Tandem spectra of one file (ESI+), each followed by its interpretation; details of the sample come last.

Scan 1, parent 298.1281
(91.0542, 14) C7H7+
(101.0599, 21) C5H9O2+
(118.0863, 12) C5H12NO2+
(120.0808, 42) C8H10N+
(131.0579, 20)
(132.0809, 35) C9H10N+
(144.0807, 14) C10H10N+
(198.0914, 13) C13H12NO+
(216.1016, 22) C13H14NO2+
(234.1127, 100) C13H16NO3+
(252.1234, 14) C13H18NO4+
(262.1074, 81) C14H16NO4+
(280.1177, 83) C14H18NO5+
(298.1304, 28) C14H20NO6+ (precursor)
Result: C14H20NO6+; most likely C14H19NO6 as [M+H]+. No structure assigned. Class: Carboxylic acids and derivatives. Confidence 0.94. Retention 31 s.
Chance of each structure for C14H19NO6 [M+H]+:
  O=C(O)C(Cc1ccccc1)NCC1(O)OCC(O)C1O 24%
  O=C(O)C(Cc1ccccc1)NCC(=O)C(O)C(O)CO 19%
  not listed 57%

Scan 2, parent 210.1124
(51.0548, 3)
(55.0547, 5) C4H7+
(63.8998, 3)
(69.0702, 9) C5H9+
(84.9598, 6)
(96.0444, 75) C5H6NO+
(147.0919, 4)
(173.7858, 4)
(186.9651, 9)
(187.9169, 11)
(192.1018, 9) C11H14NO2+
(203.0588, 5)
(205.9264, 12)
(210.1126, 100) C11H16NO3+ (precursor)
Result: Ion formula C11H16NO3+; adduct and structure open. Confidence 1.00. Retention 66 s.
Chance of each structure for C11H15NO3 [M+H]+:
  6-(4-oxo-1-pyridinyl)hexanoic acid, O=C(O)CCCCCn1ccc(=O)cc1 43%
  6-pyridin-3-yloxyhexanoic acid, O=C(O)CCCCCOc1cccnc1 9%
  not listed 48%

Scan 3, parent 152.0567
(56.9653, 1)
(79.0544, 1)
(81.0700, 1)
(95.0854, 1)
(107.0490, 3)
(109.0647, 1)
(110.0349, 14) C4H4N3O+
(110.0601, 1)
(124.0758, 3)
(128.0454, 5)
(134.0601, 1)
(135.0301, 3) C5H3N4O+
(136.0137, 1)
(152.0568, 100) C5H6N5O+ (precursor)
Result: Ion formula C5H6N5O+; adduct and structure open. Confidence 1.00. Retention 32 s.

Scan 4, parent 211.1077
(70.0094, 4)
(101.0592, 5) C5H9O2+
(106.0651, 8) C7H8N+
(111.0554, 4)
(122.0966, 6) C8H12N+
(150.0914, 100) C9H12NO+
(168.1017, 31) C9H14NO2+
(170.9132, 4)
(176.0711, 26) C10H10NO2+
(188.9230, 8)
(193.0972, 13) C10H13N2O2+
(193.9304, 11)
(194.0812, 23) C10H12NO3+
(211.1114, 7)
Result: C10H15N2O3+; most likely C10H14N2O3 as [M+H]+. No structure assigned. Confidence 0.96. Retention 110 s.
Chance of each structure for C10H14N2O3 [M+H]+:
  NC(=O)c1ccn(CCCCC(=O)O)c1 (in silico) 10%
  not listed 90%

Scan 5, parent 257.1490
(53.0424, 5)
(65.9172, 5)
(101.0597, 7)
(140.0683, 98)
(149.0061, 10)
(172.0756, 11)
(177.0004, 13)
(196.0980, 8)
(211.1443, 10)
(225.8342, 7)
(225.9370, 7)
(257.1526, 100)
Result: No annotation. Retention 56 s.

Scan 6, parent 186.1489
(56.9653, 7)
(69.0703, 5) C5H9+
(70.0655, 7) C4H8N+
(72.0811, 8) C4H10N+
(84.0810, 10) C5H10N+
(86.0966, 28) C5H12N+
(126.0910, 4) C7H12NO+
(128.1073, 11) C7H14NO+
(140.0707, 9)
(140.1434, 54) C9H18N+
(145.1335, 13)
(168.1013, 5)
(170.1543, 8)
(186.1488, 100) C10H20NO2+ (precursor)
Result: C10H20NO2+; most likely C10H19NO2 as [M+H]+. No structure assigned. Class: Carboxylic acids and derivatives. Confidence 0.93. Retention 45 s.

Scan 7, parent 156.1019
(55.0546, 2)
(67.0546, 27) C5H7+
(69.0700, 2)
(72.9374, 2)
(74.0967, 2)
(93.0699, 8) C7H9+
(95.0855, 27) C7H11+
(110.0713, 3)
(111.0804, 9) C7H11O+
(113.9639, 2)
(138.0913, 3)
(139.0753, 100) C8H11O2+
(140.0787, 4)
(156.1019, 21) C8H14NO2+ (precursor)
Result: Ion formula C8H14NO2+; adduct and structure open. Confidence 0.99. Retention 123 s.

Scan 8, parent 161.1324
(55.0546, 3) C4H7+
(69.0703, 3) C5H9+
(72.0810, 6)
(79.0544, 3) C6H7+
(81.0700, 12) C6H9+
(84.9598, 4)
(91.0542, 7) C7H7+
(93.0699, 7) C7H9+
(105.0698, 47) C8H9+
(119.0854, 49) C9H11+
(120.0444, 18)
(133.1010, 24) C10H13+
(159.1178, 3)
(161.1325, 100) C12H17+ (precursor)
Result: Ion formula C12H17+; adduct and structure open. Confidence 0.99. Retention 121 s.

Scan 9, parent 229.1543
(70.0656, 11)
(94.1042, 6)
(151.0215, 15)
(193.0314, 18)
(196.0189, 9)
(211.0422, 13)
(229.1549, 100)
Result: Unassigned. Retention 114 s.

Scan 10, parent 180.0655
(93.0699, 6) C7H9+
(95.0857, 6)
(105.0335, 100) C7H5O+
(107.0855, 9)
(119.0857, 14)
(121.0649, 23) C8H9O+
(121.1012, 8)
(133.1016, 7)
(134.0597, 7) C8H8NO+
(138.9298, 6)
(161.0960, 7)
(162.0551, 7) C9H8NO2+
(174.9851, 10)
(180.0645, 25) C9H10NO3+ (precursor)
Result: Ion formula C9H10NO3+; adduct and structure open. Confidence 1.00. Retention 99 s.

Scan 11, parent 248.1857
(55.0547, 7) C4H7+
(95.0855, 13) C7H11+
(100.0756, 19) C5H10NO+
(101.0599, 21) C5H9O2+
(112.0754, 8) C6H10NO+
(118.0862, 28) C5H12NO2+
(170.1171, 13) C9H16NO2+
(174.1124, 8) C8H16NO3+
(188.1279, 22) C9H18NO3+
(203.1178, 8)
(230.1378, 8)
(230.1753, 24) C12H24NO3+
(231.0766, 24)
(248.1856, 100) C12H26NO4+ (precursor)
Result: Ion formula C12H26NO4+; adduct and structure open. Confidence 0.95. Retention 32 s.

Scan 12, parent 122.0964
(67.0546, 4)
(72.9374, 4)
(78.9973, 2)
(79.0544, 3)
(90.9476, 2)
(94.0652, 2)
(95.0492, 6)
(97.0076, 12)
(99.0033, 2)
(103.0545, 2)
(105.0699, 100) C8H9+
(106.0733, 6)
(116.9660, 2)
(122.0964, 9) C8H12N+ (precursor)
Result: Ion formula C8H12N+; adduct and structure open. Confidence 1.00. Retention 38 s.

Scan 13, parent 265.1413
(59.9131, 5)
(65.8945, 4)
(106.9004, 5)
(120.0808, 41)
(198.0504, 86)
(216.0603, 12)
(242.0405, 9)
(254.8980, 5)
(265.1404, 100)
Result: No confident match or formula. Retention 86 s.

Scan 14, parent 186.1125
(55.0546, 13) C4H7+
(82.0654, 7) C5H8N+
(86.0602, 12) C4H8NO+
(101.0597, 21) C5H9O2+
(108.0810, 9) C7H10N+
(109.1012, 14) C8H13+
(112.1120, 17) C7H14N+
(140.1069, 82) C8H14NO+
(150.0915, 9) C9H12NO+
(151.0752, 8) C9H11O2+
(154.0860, 9) C8H12NO2+
(168.1021, 35) C9H14NO2+
(168.1382, 8)
(186.1124, 100) C9H16NO3+ (precursor)
Result: C9H16NO3+; most likely C9H15NO3 as [M+H]+. No structure assigned. Confidence 0.77. Retention 63 s.

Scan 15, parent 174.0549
(146.0599, 100) C9H8NO+
(147.0632, 7)
(148.9769, 8)
(150.0137, 6)
(150.9732, 5)
(156.1019, 19)
(174.0548, 93) C10H8NO2+ (precursor)
Result: C10H8NO2+; most likely C10H7NO2 as [M+H]+. No structure assigned. Confidence 0.98. Retention 93 s.
Chance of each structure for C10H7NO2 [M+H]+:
  2-quinolinecarboxylic acid, O=C(O)c1ccc2ccccc2n1 26%
  not listed 74%

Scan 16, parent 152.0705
(59.0734, 10)
(70.9421, 10)
(80.0497, 22) C5H6N+
(93.0698, 11) C7H9+
(95.0491, 10) C6H7O+
(95.0851, 9)
(106.0651, 45) C7H8N+
(107.0852, 23)
(108.0444, 100) C6H6NO+
(109.0648, 16) C7H9O+
(111.9680, 17)
(129.9788, 14)
(134.0600, 50) C8H8NO+
(152.0702, 55) C8H10NO2+ (precursor)
Result: Ion formula C8H10NO2+; adduct and structure open. May be an in-source fragment. Confidence 1.00. Retention 71 s.

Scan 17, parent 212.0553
(84.9595, 6)
(100.0758, 5)
(111.0916, 10)
(112.0391, 5) C5H6NO2+
(124.0758, 4)
(166.0499, 100) C8H8NO3+
(166.0865, 5)
(167.0537, 5)
(170.9143, 4)
(188.9245, 20)
(193.9297, 24)
(194.0448, 73) C9H8NO4+
(195.0492, 3)
(212.0565, 4) C9H10NO5+ (precursor)
Result: C9H10NO5+; most likely C9H9NO5 as [M+H]+. No structure assigned. Confidence 0.98. Retention 51 s.
Chance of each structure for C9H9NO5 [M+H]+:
  DIMBOA, COc1ccc2c(c1)OC(O)C(=O)N2O 35%
  4-(3,5-dihydroxy-2-pyridinyl)-4-oxobutanoic acid, O=C(O)CCC(=O)c1ncc(O)cc1O 4%
  O=C(O)CNc1cc(C(=O)O)ccc1O (in silico) 3%
  not listed 58%

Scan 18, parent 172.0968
(55.0548, 12) C4H7+
(81.0702, 10) C6H9+
(83.0856, 14) C6H11+
(86.0966, 13) C5H12N+
(108.0808, 7) C7H10N+
(109.0649, 15) C7H9O+
(126.0552, 8) C6H8NO2+
(126.0914, 100) C7H12NO+
(127.0757, 10) C7H11O2+
(148.9766, 13)
(150.0141, 8)
(154.0863, 41) C8H12NO2+
(154.9417, 16)
(172.0969, 44) C8H14NO3+ (precursor)
Result: Ion formula C8H14NO3+; adduct and structure open. Confidence 0.99. Retention 36 s.

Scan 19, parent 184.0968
(95.0854, 12) C7H11+
(99.0440, 6) C5H7O2+
(110.0598, 6) C6H8NO+
(110.0962, 7) C7H12N+
(120.0806, 10) C8H10N+
(121.0650, 6) C8H9O+
(123.0804, 14) C8H11O+
(124.0757, 100) C7H10NO+
(125.0796, 10)
(138.0912, 57) C8H12NO+
(148.0761, 9) C9H10NO+
(166.0864, 89) C9H12NO2+
(178.9696, 16)
(184.0969, 53) C9H14NO3+ (precursor)
Result: Ion formula C9H14NO3+; adduct and structure open. Confidence 1.00. Retention 79 s.

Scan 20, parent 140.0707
(67.0546, 2)
(69.0337, 2)
(69.0702, 2)
(70.0654, 8) C4H8N+
(74.0967, 7)
(86.0602, 2)
(95.0493, 4)
(98.0601, 100) C5H8NO+
(98.9842, 23)
(99.0634, 4)
(112.0758, 4)
(116.9659, 10)
(122.0600, 3)
(140.0699, 34) C7H10NO2+ (precursor)
Result: Ion formula C7H10NO2+; adduct and structure open. Confidence 0.96. Retention 33 s.
Chance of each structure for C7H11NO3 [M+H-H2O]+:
  2-oxo-1-pyrrolidinepropionate, O=C(O)CCN1CCCC1=O 26%
  not listed 74%

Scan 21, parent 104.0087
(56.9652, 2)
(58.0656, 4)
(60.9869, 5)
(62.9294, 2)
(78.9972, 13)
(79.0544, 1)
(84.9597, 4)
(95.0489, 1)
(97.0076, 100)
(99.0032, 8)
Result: Unassigned. Retention 56 s.

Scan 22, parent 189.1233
(86.0965, 100) C5H12N+
(95.0857, 5) C7H11+
(109.1014, 6)
(130.1228, 11) C7H16NO+
(132.1019, 53) C6H14NO2+
(133.0651, 3)
(137.0963, 4)
(142.0857, 3)
(143.1180, 36) C7H15N2O+
(148.1339, 3)
(154.1226, 6)
(160.0752, 3)
(172.1332, 8)
(189.1246, 5) C8H17N2O3+ (precursor)
Result: C8H17N2O3+; most likely C8H16N2O3 as [M+H]+. No structure assigned. Confidence 0.94. Retention 35 s.
Chance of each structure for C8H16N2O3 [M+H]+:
  Gly-Ile, CCC(C)C(NC(=O)CN)C(=O)O 15%
  Gly-Leu, CC(C)CC(NC(=O)CN)C(=O)O 12%
  not listed 73%

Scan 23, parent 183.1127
(99.0437, 6) C5H7O2+
(110.0601, 12) C6H8NO+
(113.9636, 10)
(123.0804, 12) C8H11O+
(124.0757, 100) C7H10NO+
(125.0795, 7)
(131.9742, 6)
(137.0962, 8)
(138.0914, 24) C8H12NO+
(141.0651, 8) C6H9N2O2+
(155.9743, 8)
(166.0862, 57) C9H12NO2+
(178.9696, 15)
(183.1130, 42) C9H15N2O2+ (precursor)
Result: Ion formula C9H15N2O2+; adduct and structure open. Confidence 1.00. Retention 78 s.

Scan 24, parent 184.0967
(55.0548, 11) C4H7+
(83.0493, 7) C5H7O+
(84.0445, 18) C4H6NO+
(86.0966, 17) C5H12N+
(101.0597, 21) C5H9O2+
(102.0913, 100) C5H12NO+
(124.0759, 13) C7H10NO+
(138.0913, 67) C8H12NO+
(138.1277, 8)
(143.0339, 7)
(166.0498, 24)
(166.0861, 45) C9H12NO2+
(178.9697, 31)
(184.0967, 46) C9H14NO3+ (precursor)
Result: Ion formula C9H14NO3+; adduct and structure open. Confidence 1.00. Retention 32 s.

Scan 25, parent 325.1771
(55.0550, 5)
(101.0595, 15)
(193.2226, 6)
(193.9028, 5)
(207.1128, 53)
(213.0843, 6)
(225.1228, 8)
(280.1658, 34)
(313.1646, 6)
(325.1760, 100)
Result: Unassigned. Retention 104 s.

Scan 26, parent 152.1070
(81.0700, 2)
(91.0543, 100) C7H7+
(92.0576, 4)
(96.0447, 2)
(105.0700, 5) C8H9+
(107.0493, 3)
(110.0349, 5)
(117.0699, 59) C9H9+
(118.0733, 3)
(124.0757, 4) C7H10NO+
(125.0596, 2)
(128.0456, 2)
(134.0966, 2)
(152.1069, 14) C9H14NO+ (precursor)
Result: Ion formula C9H14NO+; adduct and structure open. Confidence 1.00. Retention 36 s.

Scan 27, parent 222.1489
(55.0548, 10) C4H7+
(65.0730, 5)
(83.0492, 10) C5H7O+
(101.0600, 14) C5H9O2+
(122.0962, 64) C8H12N+
(163.0383, 8)
(163.0745, 7) C10H11O2+
(167.8132, 6)
(222.1487, 100) C13H20NO2+ (precursor)
Result: Ion formula C13H20NO2+; adduct and structure open. Confidence 1.00. Retention 62 s.
Chance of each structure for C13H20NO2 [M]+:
  Cc1cc(C)[n+](CCCCC(=O)O)c(C)c1 (in silico) 14%
  not listed 86%

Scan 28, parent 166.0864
(84.9598, 5)
(93.0698, 5) C7H9+
(95.0856, 15) C7H11+
(96.0445, 3)
(107.0854, 4) C8H11+
(110.0602, 3)
(110.0961, 6) C7H12N+
(120.0808, 6) C8H10N+
(121.0646, 4) C8H9O+
(138.0547, 4)
(138.0914, 100) C8H12NO+
(139.0753, 4) C8H11O2+
(142.9668, 7)
(166.0862, 72) C9H12NO2+ (precursor)
Result: Ion formula C9H12NO2+; adduct and structure open. Confidence 1.00. Retention 95 s.

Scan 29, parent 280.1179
(87.0317, 13)
(91.0543, 21) C7H7+
(120.0808, 58) C8H10N+
(128.0706, 44) C6H10NO2+
(130.0651, 17) C9H8N+
(131.0578, 31)
(132.0807, 26) C9H10N+
(144.0811, 17) C10H10N+
(156.0809, 17) C11H10N+
(198.0910, 16) C13H12NO+
(216.1019, 22) C13H14NO2+
(234.1126, 100) C13H16NO3+
(262.1076, 66) C14H16NO4+
(280.1189, 67) C14H18NO5+ (precursor)
Result: Ion formula C14H18NO5+; adduct and structure open. Confidence 0.99. Retention 32 s.

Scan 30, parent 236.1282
(55.0546, 4) C4H7+
(70.9993, 3)
(72.0809, 5) C4H10N+
(84.0807, 3)
(87.0437, 4) C4H7O2+
(101.0599, 5) C5H9O2+
(105.0699, 94) C8H9+
(134.0963, 11) C9H12N+
(137.1080, 4)
(146.0970, 4) C10H12N+
(217.0986, 6)
(218.0942, 3)
(218.1184, 6) C13H16NO2+
(236.1283, 100) C13H18NO3+ (precursor)
Result: C13H18NO3+; most likely C13H17NO3 as [M+H]+. No structure assigned. Confidence 0.71. Retention 45 s.

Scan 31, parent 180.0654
(79.0545, 7) C6H7+
(80.0498, 12) C5H6N+
(95.0856, 7)
(106.0653, 17) C7H8N+
(108.0444, 100) C6H6NO+
(121.1011, 5)
(133.0644, 7)
(133.1009, 6)
(134.0598, 49) C8H8NO+
(152.0706, 55) C8H10NO2+
(152.1070, 10)
(162.0544, 6) C9H8NO2+
(174.9855, 7)
(180.0646, 22) C9H10NO3+ (precursor)
Result: Ion formula C9H10NO3+; adduct and structure open. Confidence 1.00. Retention 69 s.
Chance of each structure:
  2-[2-formyl-5-(hydroxymethyl)pyrrol-1-yl]propanoic acid, CC(C(=O)O)n1c(C=O)ccc1CO as [M+H-H2O]+ (in silico) 17%
  CC1C(=O)OCc2ccc(C=O)n21 as [M+H]+ 4%
  not listed 79%

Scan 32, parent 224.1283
(55.0547, 22) C4H7+
(83.0492, 8) C5H7O+
(93.0700, 5) C7H9+
(101.0598, 48) C5H9O2+
(120.0810, 11) C8H10N+
(121.0652, 3)
(121.0841, 4)
(124.0757, 72) C7H10NO+
(153.0658, 3)
(165.0543, 3) C9H9O3+
(166.0867, 5) C9H12NO2+
(206.0801, 6)
(207.1127, 5)
(224.1282, 100) C12H18NO3+ (precursor)
Result: Ion formula C12H18NO3+; adduct and structure open. Confidence 0.95. Retention 48 s.

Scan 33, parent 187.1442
(56.9654, 5)
(69.0702, 7) C5H9+
(70.0655, 8)
(72.0447, 11) C3H6NO+
(86.0965, 90) C5H12N+
(114.0917, 8) C6H12NO+ from *CCCCNC(C)=O
(128.1070, 70) C7H14NO+ from *CCCCCNC(C)=O
(140.1432, 6)
(142.0861, 15)
(145.1336, 100) C7H17N2O+
(169.1333, 5) C9H17N2O+
(170.0630, 16)
(170.1176, 6)
(187.1434, 23) C9H19N2O2+ (precursor)
Result: C9H18N2O2, seen as [M+H]+. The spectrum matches N-(5-acetamidopentyl)acetamide, CC(=O)NCCCCCNC(C)=O (MSI level 2). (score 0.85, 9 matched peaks). Retention 40 s.

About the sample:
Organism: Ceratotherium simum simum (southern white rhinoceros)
MS platform: Q Exactive
Health: healthy
Setting: zoo
Extract: methanol-water (1:1)
Material: feces
Sex: female
Latitude and longitude as deposited: 32.88 N, 117.23 W
Method: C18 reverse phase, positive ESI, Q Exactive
Study: SD Zoo - Rhino fecal samples 2019
Repository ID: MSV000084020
